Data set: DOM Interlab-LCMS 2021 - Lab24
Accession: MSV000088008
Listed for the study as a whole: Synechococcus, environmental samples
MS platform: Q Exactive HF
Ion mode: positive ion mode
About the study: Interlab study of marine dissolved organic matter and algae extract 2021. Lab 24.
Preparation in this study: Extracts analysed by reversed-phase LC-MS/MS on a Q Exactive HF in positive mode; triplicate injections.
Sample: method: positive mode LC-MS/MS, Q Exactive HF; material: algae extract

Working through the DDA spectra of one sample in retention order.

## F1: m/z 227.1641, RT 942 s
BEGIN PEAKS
69.0700 [352] "C5H9+"
81.0700 [193] "C6H9+"
83.0856 [299] "C6H11+"
93.0700 [227] "C7H9+"
95.0856 [301] "C7H11+"
97.0647 [263] "C6H9O+"
97.1012 [253] "C7H13+"
107.0855 [355] "C8H11+"
109.1013 [999] "C8H13+"
121.1012 [559]
123.0804 [493] "C8H11O+"
127.1118 [258] "C8H15O+"
133.1013 [333] "C10H13+ (C3H10O3 lost)"
135.0809 [206]
135.1169 [403] "C10H15+ (C3H8O3 lost)"
149.0963 [598] "C10H13O+ (C3H10O2 lost)"
149.1324 [627] "C11H17+ (C2H6O3 lost)"
153.1276 [323] "C10H17O+ (C3H6O2 lost)"
163.1116 [418] "C11H15O+ (C2H8O2 lost)"
167.1067 [362] "C10H15O2+ (C3H8O lost)"
169.0859 [388] "C9H13O3+ (C4H10 lost)"
177.0912 [221]
191.1067 [286]
191.1427 [298] "C13H19O+ (2 H2O lost)"
195.1022 [281]
209.1175 [268]
209.1539 [343] "C13H21O2+ (H2O lost)"
216.0913 [280]
END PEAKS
Ion formula C13H23O3+; adduct and structure open.

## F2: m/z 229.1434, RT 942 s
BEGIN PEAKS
57.0701 [276] "C4H9+"
69.0700 [308] "C5H9+"
71.0492 [250] "C4H7O+"
71.0855 [251] "C5H11+"
83.0855 [334] "C6H11+"
89.0596 [442] "C4H9O2+"
95.0856 [697] "C7H11+"
99.0440 [326] "C5H7O2+"
101.0597 [290] "C5H9O2+"
108.0443 [372]
109.1013 [658] "C8H13+"
119.0855 [355] "C9H11+"
123.0806 [738] "C8H11O+"
125.0961 [411] "C8H13O+"
129.0546 [358] "C6H9O3+"
133.1012 [410] "C10H13+ (C2H8O4 lost)"
137.0961 [262] "C9H13O+ (C3H8O3 lost)"
141.0912 [652] "C8H13O2+ (C4H8O2 lost)"
151.0754 [545] "C9H11O2+ (C3H10O2 lost)"
151.1118 [395] "C10H15O+ (C2H6O3 lost)"
166.0992 [428] "C10H14O2+•"
169.0858 [259] "C9H13O3+ (C3H8O lost)"
179.1065 [376] "C11H15O2+ (CH6O2 lost)"
211.1329 [582] "C12H19O3+ (H2O lost)"
212.0865 [330]
212.1367 [283]
214.0657 [404]
229.1436 [999] "precursor"
END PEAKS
Ion C12H21O4+, likely [M+H]+ of C12H20O4; structure open.

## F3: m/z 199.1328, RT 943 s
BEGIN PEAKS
55.0545 [105] "C4H7+"
57.0702 [72] "C4H9+"
69.0700 [903] "C5H9+"
71.0492 [87] "C4H7O+"
81.0700 [83] "C6H9+"
83.0856 [157] "C6H11+"
93.0700 [91] "C7H9+"
95.0855 [112] "C7H11+"
97.0649 [78] "C6H9O+"
97.1012 [141] "C7H13+"
107.0856 [154] "C8H11+ (C3H8O3 lost)"
109.1013 [60] "C8H13+ (C3H6O3 lost)"
111.0805 [71] "C7H11O+ (C4H8O2 lost)"
111.1169 [999] "C8H15+ (C3H4O3 lost)"
121.1012 [271]
123.0805 [99] "C8H11O+ (C3H8O2 lost)"
123.1169 [76] "C9H15+ (C2H4O3 lost)"
135.1169 [143] "C10H15+ (CH2O2 + H2O lost)"
139.0755 [67] "C8H11O2+ (C3H8O lost)"
139.1119 [97] "C9H15O+ (C2H4O2 lost)"
153.0912 [45] "C9H13O2+ (C2H6O lost)"
153.1275 [73] "C10H17O+ (CH2O2 lost)"
163.1119 [80] "C11H15O+ (2 H2O lost)"
163.1482 [151]
181.0861 [57]
181.1224 [153] "C11H17O2+ (H2O lost)"
181.1588 [83]
199.1329 [103] "precursor"
END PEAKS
Ion formula C11H19O3+; adduct and structure open.

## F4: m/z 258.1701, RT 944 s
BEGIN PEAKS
111.0806 [149] "C7H11O+"
139.0754 [653] "C8H11O2+"
151.1483 [49] "C11H19+"
195.1380 [999] "C12H19O2+ (CH5NO2 lost)"
223.1329 [228] "C13H19O3+ (H2O + NH3 lost)"
226.1159 [80]
241.1435 [814] "C13H21O4+ (NH3 lost)"
END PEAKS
Ion formula C13H24NO4+; adduct and structure open.

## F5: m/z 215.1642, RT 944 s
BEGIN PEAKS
57.0702 [63] "C4H9+"
69.0700 [51] "C5H9+"
71.0493 [113] "C4H7O+"
81.0699 [63] "C6H9+"
89.0597 [51]
95.0855 [127] "C7H11+"
97.0648 [81] "C6H9O+"
97.1013 [42] "C7H13+"
99.0439 [47] "C5H7O2+"
109.1013 [342] "C8H13+"
119.0856 [101] "C9H11+ (C3H12O3 lost)"
123.0806 [212]
127.1118 [999] "C8H15O+ (C4H8O2 lost)"
129.0547 [66] "C6H9O3+ (C6H14 lost)"
133.1012 [52] "C10H13+ (C2H10O3 lost)"
137.0962 [128] "C9H13O+ (C3H10O2 lost)"
147.0651 [50]
155.1066 [51] "C9H15O2+ (C3H8O lost)"
159.0207 [94]
165.0912 [46]
169.1222 [40] "C10H17O2+ (C2H6O lost)"
173.1175 [60] "C9H17O3+ (C3H6 lost)"
175.0155 [43]
179.1066 [43]
197.1172 [55]
END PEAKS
Ion C12H23O3+, likely [M+H]+ of C12H22O3; structure open.

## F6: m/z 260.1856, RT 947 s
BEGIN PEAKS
109.0650 [43] "C7H9O+"
122.1045 [44]
123.0802 [43] "C8H11O+"
125.0962 [67] "C8H13O+"
133.1011 [130] "C10H13+"
135.0806 [472] "C9H11O+"
147.1170 [49] "C11H15+"
151.1119 [213] "C10H15O+"
157.1013 [53] "C12H13+"
165.1272 [66] "C11H17O+ (C2H9NO3 lost)"
175.1119 [390] "C12H15O+ (CH11NO3 lost)"
182.1251 [48]
183.1377 [71] "C11H19O2+ (C2H7NO2 lost)"
193.1224 [999] "C12H17O2+ (CH9NO2 lost)"
211.1330 [892] "C12H19O3+ (CH7NO lost)"
219.2805 [81]
225.1484 [149] "C13H21O3+ (H2O + NH3 lost)"
228.1310 [60]
232.1698 [44]
243.1589 [83] "C13H23O4+ (NH3 lost)"
246.1420 [170]
END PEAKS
Ion formula C13H26NO4+; adduct and structure open.

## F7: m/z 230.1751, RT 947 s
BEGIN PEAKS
135.1169 [196] "C10H15+ (C2H9NO3 lost)"
152.1435 [86] "C10H18N+ (C2H6O3 lost)"
153.1275 [170] "C10H17O+ (C2H7NO2 lost)"
163.1118 [55] "C11H15O+ (CH9NO2 lost)"
170.1540 [66] "C10H20NO+ (C2H4O2 lost)"
198.1490 [999] "C11H20NO2+ (CH4O lost)"
END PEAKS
Ion C12H24NO3+, likely [M+H]+ of C12H23NO3; structure open.

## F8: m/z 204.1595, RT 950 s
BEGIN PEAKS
109.1012 [999] "C8H13+ (C2H9NO3 lost)"
127.1118 [818] "C8H15O+ (C2H7NO2 lost)"
155.1067 [107] "C9H15O2+ (CH7NO lost)"
173.1174 [347] "C9H17O3+ (CH5N lost)"
187.1329 [100] "C10H19O3+ (NH3 lost)"
END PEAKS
Ion formula C10H22NO3+; adduct and structure open.

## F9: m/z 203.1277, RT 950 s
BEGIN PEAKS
55.0545 [77] "C4H7+"
83.0856 [139] "C6H11+"
85.0648 [57] "C5H9O+"
93.0700 [63] "C7H9+"
97.1013 [574] "C7H13+"
107.0856 [227] "C8H11+ (C2H8O4 lost)"
125.0962 [999] "C8H13O+ (C2H6O3 lost)"
135.0806 [168] "C9H11O+ (CH8O3 lost)"
153.0911 [174] "C9H13O2+ (CH6O2 lost)"
157.1225 [94] "C9H17O2+ (CH2O2 lost)"
161.0962 [131]
171.1016 [101] "C9H15O3+ (CH4O lost)"
189.1122 [61] "C9H17O4+ (CH2 lost)"
203.1278 [553] "precursor"
END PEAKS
Ion formula C10H19O4+; adduct and structure open.

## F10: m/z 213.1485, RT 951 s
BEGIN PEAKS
67.0544 [469] "C5H7+"
69.0700 [316] "C5H9+"
79.0543 [235] "C6H7+"
81.0699 [870] "C6H9+"
83.0856 [391] "C6H11+"
85.0648 [212] "C5H9O+"
91.0542 [141] "C7H7+"
93.0700 [645] "C7H9+"
95.0856 [346] "C7H11+"
97.0649 [214] "C6H9O+"
97.1011 [181] "C7H13+"
107.0855 [420] "C8H11+"
109.1013 [175] "C8H13+"
111.0805 [201] "C7H11O+"
121.1012 [450]
131.0856 [181] "C10H11+ (C2H10O3 lost)"
133.1012 [321] "C10H13+ (C2H8O3 lost)"
135.0805 [138] "C9H11O+ (C3H10O2 lost)"
135.1169 [574] "C10H15+ (C2H6O3 lost)"
139.0753 [139] "C8H11O2+ (C4H10O lost)"
149.0962 [149] "C10H13O+ (C2H8O2 lost)"
149.1326 [999] "C11H17+ (CH2O2 + H2O lost)"
153.0911 [194] "C9H13O2+ (C3H8O lost)"
159.1170 [418] "C12H15+ (3 H2O lost)"
177.1276 [273] "C12H17O+ (2 H2O lost)"
181.0856 [138]
195.1381 [456] "C12H19O2+ (H2O lost)"
213.1474 [155] "precursor"
END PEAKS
Ion formula C12H21O3+; adduct and structure open.

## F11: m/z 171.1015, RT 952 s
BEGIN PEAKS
55.0545 [255] "C4H7+"
57.0702 [139] "C4H9+"
69.0700 [999] "C5H9+"
71.0492 [128] "C4H7O+"
79.0542 [89] "C6H7+ (C3H8O3 lost)"
81.0700 [157] "C6H9+ (C3H6O3 lost)"
83.0492 [106] "C5H7O+ (C4H8O2 lost)"
83.0856 [548] "C6H11+ (C3H4O3 lost)"
85.0648 [95] "C5H9O+ (C4H6O2 lost)"
93.0700 [434] "C7H9+ (C2H6O3 lost)"
95.0856 [245] "C7H11+ (C2H4O3 lost)"
97.0649 [273] "C6H9O+ (C3H6O2 lost)"
97.1013 [310] "C7H13+ (C2H2O3 lost)"
99.0441 [214] "C5H7O2+ (C4H8O lost)"
107.0856 [526] "C8H11+ (CH2O2 + H2O lost)"
109.1012 [229] "C8H13+ (CH2O3 lost)"
111.0442 [168] "C6H7O2+ (C3H8O lost)"
111.0805 [437] "C7H11O+ (C2H4O2 lost)"
111.1169 [192]
115.0754 [100] "C6H11O2+ (C3H4O lost)"
125.0962 [752] "C8H13O+ (CH2O2 lost)"
125.1326 [495]
135.0805 [203] "C9H11O+ (2 H2O lost)"
135.1168 [472]
153.0911 [726] "C9H13O2+ (H2O lost)"
153.1275 [579]
154.0862 [126]
171.1011 [290] "precursor"
END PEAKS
Ion formula C9H15O3+; adduct and structure open.

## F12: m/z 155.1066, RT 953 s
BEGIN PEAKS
67.0544 [200] "C5H7+ (C4H8O2 lost)"
69.0700 [90] "C5H9+ (C4H6O2 lost)"
71.0492 [54] "C4H7O+ (C5H8O lost)"
81.0699 [152] "C6H9+ (C3H6O2 lost)"
93.0699 [52] "C7H9+ (C2H6O2 lost)"
95.0856 [240] "C7H11+ (C2H4O2 lost)"
109.0649 [45] "C7H9O+ (C2H6O lost)"
109.1012 [999] "C8H13+ (CH2O2 lost)"
119.0856 [51] "C9H11+ (2 H2O lost)"
137.0962 [139] "C9H13O+ (H2O lost)"
137.1326 [46]
155.1067 [129] "precursor"
END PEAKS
Ion C9H15O2+, likely [M+H]+ of C9H14O2; structure open.

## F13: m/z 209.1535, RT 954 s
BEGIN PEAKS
71.0491 [60] "C4H7O+"
83.0492 [56] "C5H7O+"
93.0699 [61] "C7H9+"
95.0855 [135] "C7H11+"
107.0856 [207] "C8H11+"
109.1012 [145] "C8H13+"
111.0442 [83] "C6H7O2+ (C7H14 lost)"
111.0804 [74] "C7H11O+ (C6H10O lost)"
121.1012 [224]
131.0856 [62] "C10H11+ (C3H10O2 lost)"
133.1013 [196] "C10H13+ (C3H8O2 lost)"
135.0805 [228] "C9H11O+ (C4H10O lost)"
135.1169 [205] "C10H15+ (C3H6O2 lost)"
139.1118 [114] "C9H15O+ (C4H6O lost)"
145.1012 [59] "C11H13+ (C2H8O2 lost)"
147.1168 [90] "C11H15+ (C2H6O2 lost)"
149.0543 [113]
149.0961 [267] "C10H13O+ (C3H8O lost)"
149.1326 [136] "C11H17+ (C2H4O2 lost)"
151.1118 [139] "C10H15O+ (C3H6O lost)"
153.1276 [60] "C10H17O+ (C3H4O lost)"
163.1118 [266] "C11H15O+ (C2H6O lost)"
163.1481 [252] "C12H19+ (CH2O2 lost)"
173.1326 [345] "C13H17+ (2 H2O lost)"
177.0487 [58]
191.1066 [67]
191.1431 [999] "C13H19O+ (H2O lost)"
209.1538 [480] "precursor"
END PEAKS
Ion formula C13H21O2+; adduct and structure open.

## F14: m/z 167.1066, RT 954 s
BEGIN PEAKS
79.0542 [35] "C6H7+ (C4H8O2 lost)"
81.0699 [94] "C6H9+ (C4H6O2 lost)"
83.0492 [67] "C5H7O+ (C5H8O lost)"
93.0699 [98] "C7H9+ (C3H6O2 lost)"
95.0492 [45] "C6H7O+ (C4H8O lost)"
95.0856 [69] "C7H11+ (C3H4O2 lost)"
97.0285 [23] "C5H5O2+ (C5H10 lost)"
105.0336 [29] "C7H5O+ (C3H10O lost)"
105.0698 [23] "C8H9+ (C2H6O2 lost)"
107.0856 [123] "C8H11+ (C2H4O2 lost)"
109.0649 [37] "C7H9O+ (C3H6O lost)"
111.0206 [40]
111.0440 [26] "C6H7O2+ (C4H8 lost)"
121.1012 [529]
123.0805 [41] "C8H11O+ (C2H4O lost)"
123.1169 [170] "C9H15+ (CO2 lost)"
125.0598 [33] "C7H9O2+ (C3H6 lost)"
125.0962 [62] "C8H13O+ (C2H2O lost)"
131.0854 [45] "C10H11+ (2 H2O lost)"
139.0755 [57] "C8H11O2+ (C2H4 lost)"
139.1118 [239] "C9H15O+ (CO lost)"
149.0598 [32]
149.0962 [194] "C10H13O+ (H2O lost)"
149.1326 [54]
167.1067 [999] "precursor"
END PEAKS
Ion formula C10H15O2+; adduct and structure open.

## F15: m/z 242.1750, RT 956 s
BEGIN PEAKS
83.0491 [53] "C5H7O+"
87.0439 [42] "C4H7O2+"
95.0491 [80] "C6H7O+"
95.0857 [84] "C7H11+"
109.1011 [49] "C8H13+"
111.0440 [173] "C6H7O2+"
112.0474 [93]
121.1012 [140]
123.1168 [166] "C9H15+"
136.1203 [54]
139.1118 [999] "C9H15O+"
149.0958 [45] "C10H13O+ (C3H11NO2 lost)"
153.1274 [64] "C10H17O+ (C3H7NO2 lost)"
154.1308 [187]
163.1118 [49] "C11H15O+ (C2H9NO2 lost)"
164.1150 [152]
167.1067 [464] "C10H15O2+ (C3H9NO lost)"
181.1224 [55] "C11H17O2+ (C2H7NO lost)"
182.1257 [266]
182.1540 [79] "C11H20NO+ (C2H4O2 lost)"
189.1274 [68] "C13H17O+ (2 H2O + NH3 lost)"
192.1101 [206]
196.2063 [88]
207.1381 [218] "C13H19O2+ (H2O + NH3 lost)"
210.1488 [525] "C12H20NO2+ (CH4O lost)"
225.1486 [773] "C13H21O3+ (NH3 lost)"
228.1313 [281]
242.1750 [213] "precursor"
END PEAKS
Ion formula C13H24NO3+; adduct and structure open.

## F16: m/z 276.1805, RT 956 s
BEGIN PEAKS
109.1013 [55] "C8H13+"
111.0441 [139] "C6H7O2+"
135.1167 [80] "C10H15+"
153.1275 [143] "C10H17O+"
163.1118 [212] "C11H15O+"
173.0966 [46] "C12H13O+"
181.1223 [433] "C11H17O2+ (C2H9NO3 lost)"
191.1067 [395] "C12H15O2+ (CH11NO3 lost)"
199.1331 [67] "C11H19O3+ (C2H7NO2 lost)"
209.1175 [150] "C12H17O3+ (CH9NO2 lost)"
227.1278 [999] "C12H19O4+ (CH7NO lost)"
241.1436 [469] "C13H21O4+ (H2O + NH3 lost)"
245.1384 [122] "C12H21O5+ (CH5N lost)"
END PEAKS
Ion formula C13H26NO5+; adduct and structure open.

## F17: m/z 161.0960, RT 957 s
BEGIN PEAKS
55.0546 [16] "C4H7+"
57.0702 [10] "C4H9+"
59.0494 [21] "C3H7O+"
69.0700 [16] "C5H9+ (C6H4O lost)"
71.0855 [13]
83.0856 [11]
87.0441 [141]
91.0542 [36] "C7H7+ (C4H6O lost)"
97.0648 [10] "C6H9O+ (C5H4 lost)"
97.1013 [14]
101.0597 [162]
105.0334 [19] "C7H5O+ (C4H8 lost)"
105.0699 [81] "C8H9+ (C3H4O lost)"
115.0543 [14] "C9H7+ (C2H6O lost)"
115.0754 [14]
117.0698 [41] "C9H9+ (C2H4O lost)"
119.0856 [68] "C9H11+ (C2H2O lost)"
125.0601 [10]
129.0547 [134]
133.0648 [238] "C9H9O+ (C2H4 lost)"
133.1013 [82] "C10H13+ (CO lost)"
143.0857 [80] "C11H11+ (H2O lost)"
146.0728 [17]
161.0962 [999] "precursor"
END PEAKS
Ion formula C11H13O+; adduct and structure open.

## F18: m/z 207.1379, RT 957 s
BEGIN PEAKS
95.0492 [72] "C6H7O+"
109.0649 [58] "C7H9O+ (C6H10O lost)"
111.0804 [72] "C7H11O+ (C6H8O lost)"
121.0649 [19] "C8H9O+ (C5H10O lost)"
123.0804 [27] "C8H11O+ (C5H8O lost)"
147.0572 [21]
147.0805 [19] "C10H11O+ (C3H8O lost)"
147.1170 [45] "C11H15+ (C2H4O2 lost)"
149.0963 [45] "C10H13O+ (C3H6O lost)"
151.0754 [443] "C9H11O2+ (C4H8 lost)"
161.1325 [20] "C12H17+ (CH2O2 lost)"
165.0912 [19] "C10H13O2+ (C3H6 lost)"
165.1275 [82] "C11H17O+ (C2H2O lost)"
171.1169 [21] "C13H15+ (2 H2O lost)"
189.1274 [113] "C13H17O+ (H2O lost)"
207.1381 [999] "precursor"
END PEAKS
Ion formula C13H19O2+; adduct and structure open.

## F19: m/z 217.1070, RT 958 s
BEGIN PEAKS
55.0546 [42] "C4H7+"
69.0700 [281] "C5H9+"
83.0491 [54] "C5H7O+"
89.0598 [153] "C4H9O2+"
101.0598 [89] "C5H9O2+"
111.0441 [355] "C6H7O2+"
111.1169 [484] "C8H15+"
127.0754 [39] "C7H11O2+ (C3H6O3 lost)"
129.0547 [172] "C6H9O3+ (C4H8O2 lost)"
129.1275 [47] "C8H17O+ (C2O4 lost)"
155.0704 [786] "C8H11O3+ (C2H6O2 lost)"
173.0810 [961] "C8H13O4+ (C2H4O lost)"
199.0968 [110] "C10H15O4+ (H2O lost)"
217.1072 [999] "precursor"
END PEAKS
Tentative composition C10H17O5+.

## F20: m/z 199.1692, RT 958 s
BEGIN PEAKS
55.0545 [103] "C4H7+"
57.0701 [59] "C4H9+"
69.0700 [778] "C5H9+"
71.0492 [53] "C4H7O+"
81.0699 [76] "C6H9+"
83.0856 [194] "C6H11+"
93.0700 [103] "C7H9+"
95.0856 [92] "C7H11+"
97.0649 [60] "C6H9O+"
97.1012 [121] "C7H13+"
103.0390 [145]
107.0856 [118] "C8H11+ (C4H12O2 lost)"
109.1012 [58] "C8H13+ (C4H10O2 lost)"
111.0804 [65] "C7H11O+ (C5H12O lost)"
111.1168 [999] "C8H15+ (C4H8O2 lost)"
121.1012 [853]
123.0804 [76]
125.0962 [56] "C8H13O+ (C4H10O lost)"
135.1169 [183] "C10H15+ (C2H8O2 lost)"
139.0756 [88]
139.1117 [140] "C9H15O+ (C3H8O lost)"
153.1275 [80] "C10H17O+ (C2H6O lost)"
163.1117 [135]
163.1482 [127] "C12H19+ (2 H2O lost)"
181.0860 [73]
181.1223 [340]
181.1586 [78] "C12H21O+ (H2O lost)"
199.1694 [113] "precursor"
END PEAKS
Ion C12H23O2+, likely [M+H]+ of C12H22O2; structure open.
